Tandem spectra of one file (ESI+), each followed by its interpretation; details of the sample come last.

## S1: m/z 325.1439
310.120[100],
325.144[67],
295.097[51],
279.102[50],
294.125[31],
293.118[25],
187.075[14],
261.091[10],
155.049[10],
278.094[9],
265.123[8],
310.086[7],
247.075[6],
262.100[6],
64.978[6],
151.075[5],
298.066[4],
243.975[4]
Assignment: Ion formula probably C20H21O4+. Estimated probability 0.82. It comes off at 414 s.
Assigned peaks: 151.075 C9H11O2+ | 155.049 C11H7O+ | 187.075 C12H11O2+ | 247.075 C17H11O2+ | 261.091 C18H13O2+ | 265.123 C18H17O2+ | 279.102 C18H15O3+ | 294.125 C19H18O3+• | 295.097 C18H15O4+ | 310.120 C19H18O4+• | 325.144 precursor

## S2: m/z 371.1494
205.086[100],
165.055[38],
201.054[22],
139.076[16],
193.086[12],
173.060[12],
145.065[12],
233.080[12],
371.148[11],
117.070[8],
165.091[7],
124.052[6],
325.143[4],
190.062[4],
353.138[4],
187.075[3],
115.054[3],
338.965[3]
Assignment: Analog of Carinatone (C=CCc1cc(OC)c(O)c(C(C)C(=O)c2ccc(OC)c(OC)c2)c1); mass difference +13.9793, +O -H2. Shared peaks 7, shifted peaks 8. Ion C21H23O6+, neutral C21H22O6. The formula is firmer than the structure. It comes off at 414 s.
Assigned peaks: 115.054 C9H7+ | 139.076 C8H11O2+ | 145.065 C10H9O+ | 165.055 C9H9O3+ | 165.091 C10H13O2+ | 173.060 C11H9O2+ | 187.075 C12H11O2+ | 193.086 C11H13O3+ | 201.054 C12H9O3+ | 205.086 C12H13O3+ | 233.080 C13H13O4+ | 353.138 C21H21O5+ | 371.148 precursor

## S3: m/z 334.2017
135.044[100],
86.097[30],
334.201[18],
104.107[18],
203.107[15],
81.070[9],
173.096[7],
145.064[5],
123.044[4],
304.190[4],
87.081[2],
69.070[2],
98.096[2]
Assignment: Ion C19H28NO4+, likely [M+H]+ of C19H27NO4; structure open. Class: Benzodioxoles. Estimated probability 0.95. It comes off at 418 s.
Assigned peaks: 81.070 C6H9+ | 86.097 C5H12N+ | 104.107 C5H14NO+ | 135.044 C8H7O2+ | 145.064 C10H9O+ | 173.096 C12H13O+ | 203.107 C13H15O2+ | 334.201 precursor

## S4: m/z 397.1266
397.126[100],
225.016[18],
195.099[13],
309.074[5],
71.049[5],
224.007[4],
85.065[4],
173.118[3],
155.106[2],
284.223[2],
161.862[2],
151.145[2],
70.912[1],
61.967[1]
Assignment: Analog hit: [3-hydroxy-3-methyl-1-(7-oxofuro[3,2-g]chromen-9-yl)oxybutan-2-yl] (Z)-2-methylbut-2-enoate | CC=C(C)C(=O)OC(COc1c2occc2cc2ccc(=O)oc12)C(C)(C)O | [M+Na]+ | delta -12.0000 | -C. 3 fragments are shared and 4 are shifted. Formula C20H22O7, [M+Na]+. Treat the relationship as a lead only. It comes off at 434 s.
Assigned peaks: 71.049 C4H7O+ | 155.106 C9H15O2+ | 173.118 C9H17O3+ | 195.099 C9H16NaO3+ | 225.016 C11H6NaO4+ | 309.074 C16H14NaO5+ | 397.126 precursor

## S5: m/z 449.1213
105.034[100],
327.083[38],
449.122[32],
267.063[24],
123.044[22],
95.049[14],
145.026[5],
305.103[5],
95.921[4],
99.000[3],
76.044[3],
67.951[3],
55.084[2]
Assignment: Ion C23H22NaO8+, likely [M+Na]+ of C23H22O8; structure open. Class: Benzene and substituted derivatives. Estimated probability 0.97. It comes off at 445 s.
Possible structures for C23H22O8 [M+Na]+ (probability): HY-N2634, CC(=O)OC1C(OC(=O)c2ccccc2)C=CC(O)C1(O)COC(=O)c1ccccc1: 18% | Uvaridacol A, CC(=O)OC1C(COC(=O)c2ccccc2)=CC(O)C(O)C1OC(=O)c1ccccc1: 11% | Uvaridacol H, CC(=O)OC1C(O)C(OC(=O)c2ccccc2)C=CC1(O)COC(=O)c1ccccc1: 10% | CC(=O)OC1C(OC(=O)c2ccccc2)C(COC(=O)c2ccccc2)=CC(O)C1O: 5% | Uvarigranol E, CC(=O)OCC1(O)C(OC(=O)c2ccccc2)C=CC(OC(=O)c2ccccc2)C1O: 4% | other: 52%
Assigned peaks: 95.049 C6H7O+ | 105.034 C7H5O+ | 123.044 C7H7O2+ | 145.026 C7H6NaO2+ | 267.063 C14H12NaO4+ | 327.083 C16H16NaO6+ | 449.122 precursor

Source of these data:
Instrument: Q Exactive
Preparation in this study: Natural product library plates analysed by LC-MS/MS, Q Exactive, positive ionisation mode.
Method: Q Exactive, positive mode
Material: natural product library plate
Dataset: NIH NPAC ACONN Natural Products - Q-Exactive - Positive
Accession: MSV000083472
